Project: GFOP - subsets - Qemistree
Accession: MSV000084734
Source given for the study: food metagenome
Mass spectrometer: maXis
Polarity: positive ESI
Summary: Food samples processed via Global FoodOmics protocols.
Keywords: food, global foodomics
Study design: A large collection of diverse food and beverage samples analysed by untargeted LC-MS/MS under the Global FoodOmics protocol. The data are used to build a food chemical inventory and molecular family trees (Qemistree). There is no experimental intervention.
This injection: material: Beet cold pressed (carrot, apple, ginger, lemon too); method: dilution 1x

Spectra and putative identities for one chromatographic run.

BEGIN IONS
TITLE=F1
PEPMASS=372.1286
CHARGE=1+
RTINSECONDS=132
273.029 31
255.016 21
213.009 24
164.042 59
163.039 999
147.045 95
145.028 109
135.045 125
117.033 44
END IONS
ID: Ion C16H22NO9+, likely [M+NH4]+ of C16H18O9; structure open. Estimated probability 0.99.
Assigned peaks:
- 117.033 C8H5O+
- 135.045 C8H7O2+
- 145.028 C9H5O2+
- 147.045 C9H7O2+
- 163.039 C9H7O3+

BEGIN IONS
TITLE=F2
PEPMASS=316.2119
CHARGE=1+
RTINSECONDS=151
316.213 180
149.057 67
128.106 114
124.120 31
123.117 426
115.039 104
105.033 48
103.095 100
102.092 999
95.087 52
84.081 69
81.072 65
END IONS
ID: Ion C16H30NO5+, likely [M+H]+ of C16H29NO5; structure open. Estimated probability 0.91.
Assigned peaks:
- 84.081 C5H10N+
- 95.087 C7H11+
- 102.092 C5H12NO+
- 105.033 C7H5O+
- 115.039 C5H7O3+
- 123.117 C9H15+
- 128.106 C7H14NO+
- 316.213 C16H30NO5+ (precursor)
Ranked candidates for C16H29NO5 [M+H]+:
- COC(=O)CCC(=O)OCCN1C(C)(C)CC(O)CC1(C)C 0.11
- CC1(C)CC(OC(=O)CCCC(=O)O)CC(C)(C)N1CCO (in silico) 0.03
- COC(=O)CCC(=O)OC1CC(C)(C)N(CCO)C(C)(C)C1 (in silico) 0.03
- none of these 0.83

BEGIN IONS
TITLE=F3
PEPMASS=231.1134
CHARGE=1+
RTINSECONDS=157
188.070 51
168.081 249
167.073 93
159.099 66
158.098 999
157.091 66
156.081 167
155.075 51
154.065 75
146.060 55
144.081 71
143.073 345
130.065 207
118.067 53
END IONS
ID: Tetrahydroharman-3-carboxylic acid, C13H14N2O2, [M+H]+, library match (level 2). SMILES CC1NC(C(=O)O)Cc2c1[nH]c1ccccc21.
Assigned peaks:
- 130.065 C9H8N+ indolylmethyl (quinolinium)
- 143.073 C10H9N+•
- 144.081 C10H10N+
- 146.060 C9H8NO+
- 154.065 C11H8N+
- 156.081 C11H10N+
- 168.081 C12H10N+
- 188.070 C11H10NO2+

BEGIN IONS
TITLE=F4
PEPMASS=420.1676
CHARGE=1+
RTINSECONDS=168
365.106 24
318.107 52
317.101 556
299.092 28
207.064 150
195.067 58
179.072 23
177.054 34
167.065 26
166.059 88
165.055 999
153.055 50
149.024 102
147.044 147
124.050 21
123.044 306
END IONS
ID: Ion formula C21H26NO8+; adduct and structure open. Estimated probability 0.91.
Assigned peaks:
- 123.044 C7H7O2+
- 147.044 C9H7O2+
- 149.024 C8H5O3+
- 153.055 C8H9O3+
- 165.055 C9H9O3+
- 207.064 C11H11O4+
- 317.101 C17H17O6+

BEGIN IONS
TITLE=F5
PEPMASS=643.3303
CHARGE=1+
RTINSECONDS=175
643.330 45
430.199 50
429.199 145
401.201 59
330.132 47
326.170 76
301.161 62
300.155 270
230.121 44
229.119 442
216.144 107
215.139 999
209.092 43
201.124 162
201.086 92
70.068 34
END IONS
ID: Ion C28H47N6O11+, likely [M+H]+ of C28H46N6O11; structure open. Estimated probability 0.98.
Assigned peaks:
- 201.124 C9H17N2O3+
- 209.092 C10H13N2O3+
- 215.139 C10H19N2O3+
- 229.119 C10H17N2O4+
- 300.155 C13H22N3O5+
- 401.201 C16H33O11+
- 429.199 C18H29N4O8+
- 643.330 C28H47N6O11+ (precursor)

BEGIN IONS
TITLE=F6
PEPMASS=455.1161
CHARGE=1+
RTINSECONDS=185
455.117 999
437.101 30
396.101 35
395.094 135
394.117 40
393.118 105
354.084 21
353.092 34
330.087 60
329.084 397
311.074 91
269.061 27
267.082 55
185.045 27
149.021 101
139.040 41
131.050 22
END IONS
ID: [M+Na]+, C18H24O12, O=C(O)CC(C)(O)CC(=O)OCC1OC(Oc2c(C)occc2=O)C(O)C(O)C1O, Licoagroside B [level 2] Stereochemistry is not determined.
Assigned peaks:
- 149.021 C6H6NaO3+
- 185.045 C8H9O5+
- 311.074 C12H16NaO8+
- 329.084 C12H18NaO9+
- 395.094 C16H20NaO10+
- 455.117 C18H24NaO12+ (precursor)

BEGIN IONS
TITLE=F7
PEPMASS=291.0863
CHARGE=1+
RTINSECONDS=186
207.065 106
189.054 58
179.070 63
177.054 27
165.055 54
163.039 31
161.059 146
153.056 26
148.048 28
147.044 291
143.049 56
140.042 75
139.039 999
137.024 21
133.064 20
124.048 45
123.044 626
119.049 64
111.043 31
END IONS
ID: epicatechin, C15H14O6, [M+H]+, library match (level 2). SMILES Oc1cc(O)c2c(c1)OC(c1ccc(O)c(O)c1)C(O)C2 The isomer 3`,4,4`,5,7-Pentahydroxyflavan (Oc1cc(O)c2c(c1)OC(c1ccc(O)c(O)c1)CC2O) fits about as well.
Assigned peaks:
- 111.043 C6H7O2+
- 119.049 C8H7O+
- 123.044 C7H7O2+
- 133.064 C9H9O+
- 137.024 C7H5O3+
- 139.039 C7H7O3+
- 143.049 C10H7O+
- 147.044 C9H7O2+
- 153.056 C8H9O3+
- 161.059 C10H9O2+
- 163.039 C9H7O3+
- 165.055 C9H9O3+
- 177.054 C10H9O3+
- 179.070 C10H11O3+
- 207.065 C11H11O4+

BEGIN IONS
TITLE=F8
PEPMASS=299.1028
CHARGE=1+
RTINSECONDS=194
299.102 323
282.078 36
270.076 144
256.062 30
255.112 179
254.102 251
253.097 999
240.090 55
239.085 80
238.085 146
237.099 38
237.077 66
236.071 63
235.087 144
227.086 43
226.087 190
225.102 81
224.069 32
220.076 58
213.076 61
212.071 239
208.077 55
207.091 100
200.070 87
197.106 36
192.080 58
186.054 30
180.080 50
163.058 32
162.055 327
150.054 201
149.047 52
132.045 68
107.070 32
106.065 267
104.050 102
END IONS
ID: Ion C16H15N2O4+, likely [M+H]+ of C16H14N2O4; structure open. Estimated probability 0.99.
Assigned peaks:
- 104.050 C7H6N+
- 106.065 C7H8N+
- 132.045 C8H6NO+
- 150.054 C8H8NO2+
- 162.055 C9H8NO2+
- 180.080 C13H10N+
- 200.070 C12H10NO2+
- 212.071 C13H10NO2+
- 220.076 C15H10NO+
- 225.102 C14H13N2O+
- 226.087 C14H12NO2+
- 235.087 C15H11N2O+
- 236.071 C15H10NO2+
- 253.097 C15H13N2O2+
- 270.076 C15H12NO4+
- 299.102 C16H15N2O4+ (precursor)
Ranked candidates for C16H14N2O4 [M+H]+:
- O=C(O)C1CC(C=Cn2ccc3cc(O)c(O)cc32)=CC=N1 (in silico) 0.18
- none of these 0.82

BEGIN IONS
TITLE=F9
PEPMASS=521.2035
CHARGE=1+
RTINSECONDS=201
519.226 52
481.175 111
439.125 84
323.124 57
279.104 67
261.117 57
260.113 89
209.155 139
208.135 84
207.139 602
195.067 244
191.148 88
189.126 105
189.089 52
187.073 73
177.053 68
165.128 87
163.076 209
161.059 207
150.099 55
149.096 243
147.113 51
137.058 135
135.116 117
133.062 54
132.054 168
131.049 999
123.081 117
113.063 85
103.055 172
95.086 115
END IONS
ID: Ion formula C26H33O11+; adduct and structure open. Estimated probability 1.00.
Assigned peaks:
- 95.086 C7H11+
- 103.055 C8H7+
- 123.081 C8H11O+
- 131.049 C9H7O+
- 149.096 C10H13O+
- 161.059 C10H9O2+
- 163.076 C10H11O2+
- 165.128 C11H17O+
- 207.139 C13H19O2+
- 209.155 C13H21O2+
- 439.125 C20H23O11+
Ranked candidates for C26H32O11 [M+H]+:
- Dehydrodiconiferyl alcohol 4-O-beta-D-glucopyranoside, COc1cc(C2Oc3c(OC)cc(C=CCO)cc3C2CO)ccc1OC1OC(CO)C(O)C(O)C1O 0.18
- none of these 0.82

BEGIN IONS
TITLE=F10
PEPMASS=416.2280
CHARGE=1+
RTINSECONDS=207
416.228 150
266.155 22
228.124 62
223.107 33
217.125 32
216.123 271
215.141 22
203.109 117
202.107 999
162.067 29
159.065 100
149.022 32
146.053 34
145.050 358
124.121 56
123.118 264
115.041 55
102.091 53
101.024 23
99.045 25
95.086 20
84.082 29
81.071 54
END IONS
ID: Ion C20H34NO8+, likely [M+H]+ of C20H33NO8; structure open. Estimated probability 0.92.
Assigned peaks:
- 102.091 C5H12NO+
- 123.118 C9H15+
- 145.050 C6H9O4+
- 159.065 C7H11O4+
- 202.107 C9H16NO4+
- 216.123 C10H18NO4+
- 228.124 C11H18NO4+
- 416.228 C20H34NO8+ (precursor)
Ranked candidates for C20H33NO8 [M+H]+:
- COC(=O)CCC(=O)OC1CC(C)(C)N(CCOC(=O)CCC(=O)O)C(C)(C)C1 (in silico) 0.21
- none of these 0.79

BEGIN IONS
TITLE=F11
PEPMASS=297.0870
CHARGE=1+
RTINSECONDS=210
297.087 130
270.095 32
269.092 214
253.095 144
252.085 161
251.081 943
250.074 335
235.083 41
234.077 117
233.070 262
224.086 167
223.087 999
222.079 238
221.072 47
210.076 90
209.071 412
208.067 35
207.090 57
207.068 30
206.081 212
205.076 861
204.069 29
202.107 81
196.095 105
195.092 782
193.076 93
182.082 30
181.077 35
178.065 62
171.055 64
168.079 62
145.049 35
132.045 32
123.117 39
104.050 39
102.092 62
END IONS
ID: Ion C16H13N2O4+, likely [M+H]+ of C16H12N2O4; structure open. Estimated probability 0.97.
Assigned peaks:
- 171.055 C10H7N2O+
- 178.065 C13H8N+
- 193.076 C13H9N2+
- 195.092 C13H11N2+
- 205.076 C14H9N2+
- 209.071 C13H9N2O+
- 221.072 C14H9N2O+
- 222.079 C14H10N2O+•
- 223.087 C14H11N2O+
- 233.070 C15H9N2O+
- 250.074 C15H10N2O2+•
- 251.081 C15H11N2O2+
- 269.092 C15H13N2O3+
- 297.087 C16H13N2O4+ (precursor)
Ranked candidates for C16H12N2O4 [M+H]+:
- O=COC=Cc1ccnc(-c2cc(C=CC(=O)O)ccn2)c1 0.06
- 7-(5,6-dihydroxy-1H-indol-2-yl)-1H-indole-5,6-diol, Oc1cc2cc(-c3c(O)c(O)cc4cc[nH]c34)[nH]c2cc1O 0.05
- 4-(5,6-dihydroxy-1H-indol-2-yl)-1H-indole-5,6-diol, Oc1cc2cc(-c3c(O)c(O)cc4[nH]ccc34)[nH]c2cc1O 0.04
- O=C(O)c1cc(C=Cn2ccc3cc(O)c(O)cc32)ccn1 (in silico) 0.04
- 2-(5,6-dihydroxy-1H-indol-2-yl)-1H-indole-5,6-diol, Oc1cc2cc(-c3cc4cc(O)c(O)cc4[nH]3)[nH]c2cc1O 0.03
- none of these 0.78

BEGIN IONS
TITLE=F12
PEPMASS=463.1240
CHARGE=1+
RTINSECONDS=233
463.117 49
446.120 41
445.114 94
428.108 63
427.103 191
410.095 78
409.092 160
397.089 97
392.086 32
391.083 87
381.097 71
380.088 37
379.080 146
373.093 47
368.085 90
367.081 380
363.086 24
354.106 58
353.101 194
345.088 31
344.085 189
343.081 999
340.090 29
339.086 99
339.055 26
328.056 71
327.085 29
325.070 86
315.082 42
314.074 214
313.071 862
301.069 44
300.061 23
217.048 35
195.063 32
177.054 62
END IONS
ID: Formula C22H22O11, ion [M+H]+. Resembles Isoscoparin (COc1cc(-c2cc(=O)c3c(O)c(C4OC(CO)C(O)C(O)C4O)c(O)cc3o2)ccc1O) but not peak for peak; possibly an isomer. Alternative with the same formula: Swertiajaponin (COc1cc2oc(-c3ccc(O)c(O)c3)cc(=O)c2c(O)c1C1OC(CO)C(O)C(O)C1O).
Assigned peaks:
- 313.071 C17H13O6+
- 339.086 C19H15O6+
- 343.081 C18H15O7+
- 363.086 C21H15O6+
- 367.081 C20H15O7+
- 381.097 C21H17O7+
- 391.083 C22H15O7+
- 409.092 C22H17O8+
- 427.103 C22H19O9+
- 445.114 C22H21O10+

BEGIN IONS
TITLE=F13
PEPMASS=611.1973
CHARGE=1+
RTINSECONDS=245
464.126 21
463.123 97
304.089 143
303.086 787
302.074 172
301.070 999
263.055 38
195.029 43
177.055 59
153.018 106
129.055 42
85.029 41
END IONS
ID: Tentative: Hesperidin (C28H34O15, [M+H]+), COc1ccc(C2CC(=O)c3c(O)cc(OC4OC(COC5OC(C)C(O)C(O)C5O)C(O)C(O)C4O)cc3O2)cc1O, or a close isomer. Could also be Neohesperidin (COc1ccc(C2CC(=O)c3c(O)cc(OC4OC(CO)C(O)C(O)C4OC4OC(C)C(O)C(O)C4O)cc3O2)cc1O).
Assigned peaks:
- 85.029 C4H5O2+
- 129.055 C6H9O3+
- 153.018 C7H5O4+
- 177.055 C10H9O3+
- 195.029 C9H7O5+
- 263.055 C13H11O6+
- 301.070 C16H13O6+
- 303.086 C16H15O6+

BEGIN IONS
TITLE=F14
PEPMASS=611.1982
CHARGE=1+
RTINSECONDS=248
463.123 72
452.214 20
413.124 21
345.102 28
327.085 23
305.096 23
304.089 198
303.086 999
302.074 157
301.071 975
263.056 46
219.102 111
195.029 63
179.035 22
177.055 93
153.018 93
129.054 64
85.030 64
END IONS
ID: Tentative: Hesperidin (C28H34O15, [M+H]+), COc1ccc(C2CC(=O)c3c(O)cc(OC4OC(COC5OC(C)C(O)C(O)C5O)C(O)C(O)C4O)cc3O2)cc1O, or a close isomer. The spectrum does not separate it from Neohesperidin (COc1ccc(C2CC(=O)c3c(O)cc(OC4OC(CO)C(O)C(O)C4OC4OC(C)C(O)C(O)C4O)cc3O2)cc1O).
Assigned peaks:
- 129.054 C6H9O3+
- 153.018 C7H5O4+
- 177.055 C10H9O3+
- 179.035 C9H7O4+
- 195.029 C9H7O5+
- 263.056 C13H11O6+
- 301.071 C16H13O6+
- 303.086 C16H15O6+
- 413.124 C22H21O8+

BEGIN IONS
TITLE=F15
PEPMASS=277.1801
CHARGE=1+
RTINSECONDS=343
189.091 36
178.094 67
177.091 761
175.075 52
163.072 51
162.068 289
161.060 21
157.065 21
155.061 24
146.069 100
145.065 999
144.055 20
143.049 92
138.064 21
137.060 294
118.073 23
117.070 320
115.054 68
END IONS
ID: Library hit: 6-Gingerol; C17H26O4; [M+H-H2O]+; CCCCCC(O)CC(=O)CCc1ccc(O)c(OC)c1.
Assigned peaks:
- 115.054 C9H7+
- 117.070 C9H9+
- 137.060 C8H9O2+
- 143.049 C10H7O+
- 145.065 C10H9O+
- 161.060 C10H9O2+
- 162.068 C10H10O2+•
- 175.075 C11H11O2+
- 177.091 C11H13O2+
- 189.091 C12H13O2+

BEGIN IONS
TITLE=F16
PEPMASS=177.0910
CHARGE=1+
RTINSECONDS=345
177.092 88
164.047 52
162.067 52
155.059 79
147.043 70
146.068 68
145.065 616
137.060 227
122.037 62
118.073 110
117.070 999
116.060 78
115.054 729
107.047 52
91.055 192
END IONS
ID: Ion formula C11H13O2+; adduct and structure open. Estimated probability 1.00.
Assigned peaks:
- 91.055 C7H7+
- 115.054 C9H7+
- 117.070 C9H9+
- 137.060 C8H9O2+
- 145.065 C10H9O+
- 177.092 C11H13O2+ (precursor)
Ranked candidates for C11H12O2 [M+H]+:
- 4-buta-1,3-dienyl-2-methoxyphenol, C=CC=Cc1ccc(O)c(OC)c1 0.11
- none of these 0.89

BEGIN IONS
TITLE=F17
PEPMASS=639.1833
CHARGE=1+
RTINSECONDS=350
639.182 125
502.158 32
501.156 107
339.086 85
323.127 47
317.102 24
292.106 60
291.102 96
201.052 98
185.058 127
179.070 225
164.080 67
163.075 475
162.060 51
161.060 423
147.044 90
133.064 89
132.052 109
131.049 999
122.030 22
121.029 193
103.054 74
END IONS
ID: Ion C34H32NaO11+, likely [M+Na]+ of C34H32O11; structure open. Class: Furanoid lignans. Estimated probability 0.97.
Assigned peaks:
- 103.054 C8H7+
- 121.029 C7H5O2+
- 131.049 C9H7O+
- 147.044 C9H7O2+
- 161.060 C10H9O2+
- 163.075 C10H11O2+
- 179.070 C10H11O3+
- 185.058 C10H10NaO2+
- 201.052 C10H10NaO3+
- 291.102 C19H15O3+
- 323.127 C20H19O4+
- 339.086 C19H15O6+
- 501.156 C29H25O8+
- 639.182 C34H32NaO11+ (precursor)
Ranked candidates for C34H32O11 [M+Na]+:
- COc1cc(C(O)C(COC(=O)c2ccc(O)cc2)Oc2ccc(C=CCOC(=O)c3ccc(O)cc3)cc2OC)ccc1O (in silico) 0.16
- COc1ccc(C(O)C(COC(=O)c2ccc(O)cc2)Oc2ccc(C=CCOC(=O)c3ccc(O)cc3)cc2OC)cc1O (in silico) 0.08
- none of these 0.76

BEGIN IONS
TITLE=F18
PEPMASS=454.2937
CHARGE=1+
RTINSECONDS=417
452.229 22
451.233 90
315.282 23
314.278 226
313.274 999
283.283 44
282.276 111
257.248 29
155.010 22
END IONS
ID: [M+H]+ of LPE 16:0, C21H44NO7P (rule-based lipid annotation).
Assigned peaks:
- 313.274 C19H37O3+
